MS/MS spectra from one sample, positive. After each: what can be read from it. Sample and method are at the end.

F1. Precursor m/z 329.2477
[329.248=100 (C22H33O2+ precursor) / 121.101=17 (C9H13+) / 131.085=15 / 107.086=15 (C8H11+) / 135.117=13 (C10H15+) / 133.101=12 / 93.070=12 (C7H9+) / 147.117=11 (C11H15+) / 163.148=10 (C12H19+) / 159.117=10 (C12H15+) / 173.131=10 / 119.085=10 (C9H11+) / 109.101=9 (C8H13+) / 79.055=9 (C6H7+) / 175.149=9 (C13H19+) / 283.209=9 / 311.234=9 / 95.085=9 (C7H11+)]
Annotation: Ion formula C22H33O2+; adduct and structure open. Class: Fatty Acyls. Retention time: 5 s.

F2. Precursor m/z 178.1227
[178.123=100 (C11H16NO+ precursor) / 119.049=52 (C8H7O+) / 58.066=21 (C3H8N+) / 91.054=13 (C7H7+) / 70.071=5]
Annotation: Ion formula C11H16NO+; adduct and structure open. Class: Benzene and substituted derivatives. Retention time: 8 s.
Structure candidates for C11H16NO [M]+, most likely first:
- (3-formylphenyl)methyl-trimethylazanium, C[N+](C)(C)Cc1cccc(C=O)c1, p=34%
- (2-formylphenyl)methyl-trimethylazanium, C[N+](C)(C)Cc1ccccc1C=O, p=27%
- trimethyl(phenacyl)azanium, C[N+](C)(C)CC(=O)c1ccccc1, p=16%
- (4-formylphenyl)methyl-trimethylazanium, C[N+](C)(C)Cc1ccc(C=O)cc1, p=4%
- not listed, p=19%

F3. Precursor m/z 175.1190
[70.065=100 (C4H8N+) / 60.056=69 / 175.119=67 (C6H15N4O2+ precursor) / 116.071=62 (C5H10NO2+ (piece *CCCC(N)C(=O)O)) / 130.097=24 (C5H12N3O+) / 158.092=20 (C6H12N3O2+) / 112.087=8 (C5H10N3+) / 72.081=6 (C4H10N+) / 157.108=4 (C6H13N4O+)]
Annotation: C6H14N4O2, seen as [M+H]+. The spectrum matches Arginine, NC(N)=NCCCC(N)C(=O)O (MSI level 2). (Organic acids and derivatives / Carboxylic acids and derivatives). Retention time: 16 s.

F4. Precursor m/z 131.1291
[72.081=100 (C4H10N+ (piece *CCCCN)) / 60.056=35 / 114.103=27 (C5H12N3+) / 90.055=17 / 131.129=12 (C5H15N4+ precursor) / 97.076=6 / 85.084=4 / 56.965=4]
Annotation: C5H14N4, seen as [M+H]+; assigned to Agmatine, N=C(N)NCCCCN. Class: Organonitrogen compounds. Retention time: 18 s.
Structure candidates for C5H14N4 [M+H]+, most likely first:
- Agmatine, N=C(N)NCCCCN, p=94%
- not listed, p=6%

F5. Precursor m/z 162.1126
[162.113=100 (C7H16NO3+ precursor) / 103.039=30 (C4H7O3+) / 60.081=22 (C3H10N+) / 134.036=9 / 102.091=8 (C5H12NO+) / 85.029=7 (C4H5O2+) / 152.047=3 / 84.960=3 / 118.086=2 (C5H12NO2+) / 100.024=2 / 104.025=2 / 135.032=1]
Annotation: Ion formula C7H16NO3+; adduct and structure open. Class: Organonitrogen compounds. Retention time: 19 s.

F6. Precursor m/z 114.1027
[114.103=100 (C5H12N3+ precursor) / 72.056=34 / 55.055=24 (C4H7+) / 72.081=21 (C4H10N+) / 100.024=17 / 97.076=16 (C5H9N2+) / 60.056=13 / 82.014=4 / 56.050=2 (C3H6N+) / 80.050=2 / 77.009=2 / 98.060=2 / 68.050=1 (C4H6N+) / 58.998=1 / 55.030=1]
Annotation: Ion formula C5H12N3+; adduct and structure open. Retention time: 19 s.

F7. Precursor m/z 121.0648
[121.065=100 (C8H9O+ precursor) / 93.070=45 (C7H9+) / 103.054=40 (C8H7+) / 91.054=30 (C7H7+) / 95.049=17 (C6H7O+) / 105.045=3 / 53.039=2 / 77.039=1]
Annotation: Ion formula C8H9O+; adduct and structure open. Retention time: 20 s.

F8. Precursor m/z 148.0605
[84.045=100 (C4H6NO+) / 102.055=30 (C4H8NO2+) / 130.050=21 (C5H8NO3+) / 85.084=16 / 88.039=11 / 74.006=10 / 120.011=9 / 131.090=6 / 84.081=5 / 148.061=5 (C5H10NO4+ precursor)]
Annotation: Tentative: glutamic acid (C5H9NO4, [M+H]+), OC(=O)C(N)CCC(=O)O, or a close isomer. Compound class: Carboxylic acids and derivatives. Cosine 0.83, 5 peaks. Retention time: 20 s.

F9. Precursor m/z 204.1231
[85.028=100 (C4H5O2+) / 84.081=39 (C5H10N+) / 204.122=29 (C9H18NO4+ precursor) / 129.102=27 / 128.071=18 (C6H10NO2+) / 130.086=16 (C6H12NO2+) / 60.081=16 (C3H10N+) / 145.049=13 (C6H9O4+) / 193.987=12 / 147.113=9 / 84.960=6 / 195.035=6 / 144.102=4 (C7H14NO2+) / 187.108=4 / 88.953=4 / 141.102=3]
Annotation: Ion formula C9H18NO4+; adduct and structure open. Retention time: 21 s.

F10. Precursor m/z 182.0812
[136.076=100 (C8H10NO+) / 123.044=41 (C7H7O2+) / 165.055=37 (C9H9O3+) / 119.049=26 (C8H7O+) / 147.044=20 (C9H7O2+) / 162.994=15 / 134.999=13 / 91.054=8 (C7H7+) / 153.009=8 / 95.049=3 (C6H7O+) / 172.978=3 / 154.035=3]
Annotation: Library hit: Tyrosine; C9H11NO3; [M+H]+; c1(O)ccc(CC(N)C(=O)O)cc1. Regioisomers cannot be ruled out by MS2. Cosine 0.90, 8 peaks. Retention time: 23 s.

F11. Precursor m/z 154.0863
[108.081=100 (C7H10N+) / 154.086=45 (C8H12NO2+ precursor) / 126.091=20 (C7H12NO+) / 136.076=16 (C8H10NO+) / 91.054=13 (C7H7+) / 131.019=8 / 81.070=7 (C6H9+) / 93.057=4]
Annotation: Ion formula C8H12NO2+; adduct and structure open. Retention time: 24 s.

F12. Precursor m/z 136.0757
[91.054=100 (C7H7+) / 136.075=62 (C8H10NO+ precursor) / 119.049=52 (C8H7O+) / 131.019=25 / 118.065=7 (C8H8N+) / 110.035=4 / 94.040=4 / 56.965=4 / 113.008=3]
Annotation: Ion formula C8H10NO+; adduct and structure open. May be an in-source fragment. Co-elutes with F10, which gives this ion as a fragment: possibly formed in the source. Retention time: 24 s.

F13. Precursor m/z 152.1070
[121.065=100 (C8H9O+) / 135.030=10 / 110.035=6 / 152.106=6 (C9H14NO+ precursor) / 128.045=5 / 93.070=4 (C7H9+)]
Annotation: Ion formula C9H14NO+; adduct and structure open. Retention time: 25 s.

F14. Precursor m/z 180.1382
[121.065=100 (C8H9O+) / 180.138=49 (C11H18NO+ precursor) / 60.081=17 (C3H10N+)]
Annotation: Ion formula C11H18NO+; adduct and structure open. Retention time: 25 s.

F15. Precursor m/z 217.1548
[72.081=100 (C4H10N+) / 84.960=38 / 102.970=8 / 217.154=4 (C10H21N2O3+ precursor) / 55.055=4 (C4H7+) / 118.086=4 (C5H12NO2+) / 206.966=4 / 188.956=4 / 116.071=4]
Annotation: Likely formula C10H20N2O3 ([M+H]+, ion C10H21N2O3+). Class: Carboxylic acids and derivatives. Retention time: 26 s.
Structure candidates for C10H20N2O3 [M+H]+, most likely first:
- Valylvaline, CC(C)C(N)C(=O)NC(C(=O)O)C(C)C, p=16%
- not listed, p=84%

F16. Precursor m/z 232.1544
[232.155=100 (C11H22NO4+ precursor) / 121.065=27 (C8H9O+) / 176.092=23 (C7H14NO4+) / 214.144=14 (C11H20NO3+) / 152.107=11 (C9H14NO+) / 100.112=11 (C6H14N+) / 84.960=4 / 70.065=3 (C4H8N+) / 88.112=3 (C5H14N+) / 201.022=3 / 158.081=3 (C7H12NO3+) / 116.071=3 (C5H10NO2+) / 172.133=3 (C9H18NO2+) / 71.086=2 (C5H11+) / 130.122=2 (C7H16NO+) / 176.938=2 / 204.933=2 / 170.118=2 (C9H16NO2+)]
Annotation: Ion formula C11H22NO4+; adduct and structure open. Retention time: 26 s.

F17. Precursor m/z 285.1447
[285.145=100 (C13H21N2O5+ precursor) / 197.092=33 (C9H13N2O3+) / 270.121=18 (C12H18N2O5+•) / 241.082=17 (C10H13N2O5+) / 226.131=14 (C11H18N2O3+•) / 72.081=5 / 274.941=5 / 152.057=4 / 153.061=3 / 70.065=3 / 239.103=2 (C11H15N2O4+) / 86.096=2 / 206.966=2 / 256.931=2 / 110.071=2 / 246.946=2 / 195.112=2 (C10H15N2O2+) / 188.956=2]
Annotation: Formula C13H20N2O5, ion [M+H]+. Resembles Palythene (CC=CNC1=C(OC)C(=NCC(=O)O)CC(O)(CO)C1) but not peak for peak; possibly an isomer. Alternative with the same formula: CCC=NC1=C(OC)C(=NCC(=O)O)CC(O)(CO)C1. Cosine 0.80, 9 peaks. Retention time: 28 s.

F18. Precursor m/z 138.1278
[138.128=100 (C9H16N+ precursor) / 121.101=31 (C9H13+) / 133.035=9 / 93.070=5 (C7H9+) / 121.065=4 / 96.081=3 (C6H10N+) / 82.065=2 (C5H8N+) / 56.965=2 / 79.055=1 (C6H7+) / 105.070=1]
Annotation: Ion formula C9H16N+; adduct and structure open. Retention time: 29 s.
Structure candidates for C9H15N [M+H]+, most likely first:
- 3,5,5-trimethylcyclohexa-1,3-dien-1-amine, CC1=CC(C)(C)CC(N)=C1, p=14%
- 2,6,6-trimethylcyclohexa-1,3-dien-1-amine, CC1=C(N)C(C)(C)CC=C1, p=4%
- not listed, p=82%

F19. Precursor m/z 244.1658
[70.065=100 (C4H8N+) / 84.081=84 (C5H10N+) / 244.166=66 (C11H22N3O3+ precursor) / 147.113=41 (C6H15N2O2+) / 129.102=37 (C6H13N2O+) / 220.982=33 / 86.096=27 (C5H12N+) / 130.086=24 (C6H12NO2+) / 226.155=16 (C11H20N3O2+) / 101.107=15 (C5H13N2+) / 72.081=10 (C4H10N+) / 84.044=8 (C4H6NO+) / 209.129=7 (C11H17N2O2+) / 192.986=6 / 87.100=5 / 227.139=5 (C11H19N2O3+) / 116.071=5 (C5H10NO2+) / 202.971=5]
Annotation: Likely formula C11H21N3O3 ([M+H]+, ion C11H22N3O3+). Class: Carboxylic acids and derivatives. Retention time: 29 s.
Structure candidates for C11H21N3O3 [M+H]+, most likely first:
- Lysylproline, NCCCCC(N)C(=O)N1CCCC1C(=O)O, p=10%
- prolyllysine, NCCCCC(NC(=O)C1CCCN1)C(=O)O, p=10%
- not listed, p=80%

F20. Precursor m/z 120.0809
[120.081=100 (C8H10N+ precursor) / 103.054=31 (C8H7+) / 93.070=10 (C7H9+) / 91.054=3 (C7H7+) / 95.049=1]
Annotation: Ion formula C8H10N+; adduct and structure open. Retention time: 29 s.

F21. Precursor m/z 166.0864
[121.065=100 (C8H9O+) / 120.081=61 (C8H10N+) / 103.054=3 / 93.070=3]
Annotation: Likely formula C9H11NO2 ([M+H]+, ion C9H12NO2+). Retention time: 30 s.

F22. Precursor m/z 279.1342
[136.076=100 (C8H10NO+ tyrosine immonium) / 116.071=99 (C5H10NO2+ (piece *N1CCCC1C(=O)O)) / 70.065=23 (C4H8N+ pyrrolinium (proline/pyrrolidine immonium)) / 279.134=15 (C14H19N2O4+ precursor) / 215.139=10 / 119.049=7 (C8H7O+) / 74.060=5 / 91.054=4 (C7H7+ benzyl/tropylium) / 114.055=4 (C5H8NO2+ (piece *N1CCCC1C(=O)O)) / 147.044=4 (C9H7O2+) / 141.102=4 / 169.133=3]
Annotation: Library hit: tyrosyl-proline; C14H18N2O4; [M+H]+; NC(Cc1ccc(O)cc1)C(=O)N1CCCC1C(=O)O. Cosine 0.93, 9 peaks. Retention time: 32 s.

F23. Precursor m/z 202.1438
[202.144=100 (C10H20NO3+ precursor) / 146.081=65 (C6H12NO3+) / 156.138=17 (C9H18NO+) / 184.133=10 (C10H18NO2+) / 86.096=8 (C5H12N+) / 142.123=8 (C8H16NO+) / 191.990=7 / 142.086=7 (C7H12NO2+) / 84.960=7 / 72.045=6 (C3H6NO+) / 128.071=5 (C6H10NO2+) / 71.086=5 (C5H11+) / 86.060=4 (C4H8NO+) / 87.100=4 / 100.112=3 (C6H14N+) / 74.060=3 (C3H8NO+) / 58.066=2 / 88.076=2]
Annotation: Ion formula C10H20NO3+; adduct and structure open. Retention time: 32 s.

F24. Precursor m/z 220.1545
[202.144=100 (C10H20NO3+) / 146.081=34 (C6H12NO3+) / 220.154=13 (C10H22NO4+ precursor) / 90.055=12 (C3H8NO2+) / 60.045=9 (C2H6NO+) / 174.132=7 / 86.096=7 (C5H12N+) / 133.105=6 / 87.100=5 / 88.112=5 (C5H14N+) / 184.133=5 (C10H18NO2+) / 175.087=4 / 202.107=4 / 132.102=4 / 142.123=4 / 210.062=3 / 72.045=3]
Annotation: Likely formula C10H21NO4 ([M+H]+, ion C10H22NO4+). Retention time: 33 s.

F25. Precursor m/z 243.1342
[86.097=100 (C5H12N+) / 197.128=73 (C10H17N2O2+) / 84.045=71 (C4H6NO+) / 132.102=45 (C6H14NO2+) / 129.066=31 (C5H9N2O2+) / 243.132=6 (C11H19N2O4+ precursor) / 69.070=6 (C5H9+) / 197.164=4 / 169.133=4 (C9H17N2O+)]
Annotation: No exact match. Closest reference: Pyroglutamylvaline, CC(C)C(NC(=O)C1CCC(=O)N1)C(=O)O ([M+H]+ 229.1183), shifted by +14.0157 (+CH2). Ion C11H19N2O4+, neutral C11H18N2O4. Reads as one more CH2 (methylated form or homolog). The formula is firmer than the structure. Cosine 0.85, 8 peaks. Retention time: 33 s.

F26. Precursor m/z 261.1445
[197.128=100 (C10H17N2O2+) / 86.097=87 (C5H12N+) / 84.045=59 (C4H6NO+) / 132.102=50 (C6H14NO2+) / 243.133=40 (C11H19N2O4+) / 129.066=25 (C5H9N2O2+) / 102.055=15 (C4H8NO2+) / 120.081=10 (C8H10N+) / 84.081=9 (C5H10N+) / 215.984=7 / 147.113=6 (C6H15N2O2+) / 121.065=5 (C8H9O+) / 198.132=5 / 141.066=5 (C6H9N2O2+) / 244.138=4 / 69.070=4 / 169.134=4 / 87.100=4]
Annotation: Likely formula C11H20N2O5 ([M+H]+, ion C11H21N2O5+). Class: Carboxylic acids and derivatives. Retention time: 35 s.
Structure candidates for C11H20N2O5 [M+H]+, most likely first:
- glutamylisoleucine, CCC(C)C(NC(=O)C(N)CCC(=O)O)C(=O)O, p=43%
- Glu-Leu, CC(C)CC(NC(=O)C(N)CCC(=O)O)C(=O)O, p=3%
- gamma-Glu-Ile, CCC(C)C(NC(=O)CCC(N)C(=O)O)C(=O)O, p=3%
- not listed, p=51%

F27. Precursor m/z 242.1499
[83.060=100 (C4H7N2+) / 242.150=74 (C11H20N3O3+ precursor) / 218.984=31 / 196.144=29 (C10H18N3O+) / 86.096=27 (C5H12N+) / 84.044=14 (C4H6NO+) / 197.128=13 (C10H17N2O2+) / 138.055=10 (C7H8NO2+) / 132.102=9 (C6H14NO2+) / 129.066=8 (C5H9N2O2+) / 129.102=7 (C6H13N2O+) / 200.973=5 / 225.159=4 / 156.065=3 / 190.989=3 / 72.081=3]
Annotation: Ion formula C11H20N3O3+; adduct and structure open. Retention time: 35 s.
Structure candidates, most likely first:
- Gln-Leu, CC(C)CC(NC(=O)C(N)CCC(N)=O)C(=O)O as [M+H-H2O]+, p=8%
- CC(C)CC1NC(=O)C(CCC(N)=O)NC1=O as [M+H]+, p=6%
- Gln-Ile, CCC(C)C(NC(=O)C(N)CCC(N)=O)C(=O)O as [M+H-H2O]+, p=3%
- not listed, p=83%

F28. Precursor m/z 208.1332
[208.133=100 (C12H18NO2+ precursor) / 131.049=37 (C9H7O+) / 103.054=17 (C8H7+) / 60.081=16 (C3H10N+) / 107.049=13 (C7H7O+) / 121.065=13 (C8H9O+) / 149.060=11 (C9H9O2+) / 203.051=10 / 163.123=6 / 185.041=4 / 190.123=2 (C12H16NO+) / 58.066=2 (C3H8N+) / 85.065=2 (C5H9O+) / 79.054=2 (C6H7+) / 84.081=2 (C5H10N+) / 84.044=2 (C4H6NO+) / 136.112=2 (C9H14N+) / 70.065=2 (C4H8N+)]
Annotation: Ion formula C12H18NO2+; adduct and structure open. Retention time: 36 s.

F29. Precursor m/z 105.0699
[105.070=100 (C8H9+ precursor) / 79.054=27 (C6H7+) / 103.054=20 / 95.049=10 / 77.039=3 (C6H5+) / 53.039=1 (C4H5+)]
Annotation: Ion formula C8H9+; adduct and structure open. Retention time: 38 s.

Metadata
Source given for the study: environmental samples
Mass spectrometer: Q Exactive
Preparation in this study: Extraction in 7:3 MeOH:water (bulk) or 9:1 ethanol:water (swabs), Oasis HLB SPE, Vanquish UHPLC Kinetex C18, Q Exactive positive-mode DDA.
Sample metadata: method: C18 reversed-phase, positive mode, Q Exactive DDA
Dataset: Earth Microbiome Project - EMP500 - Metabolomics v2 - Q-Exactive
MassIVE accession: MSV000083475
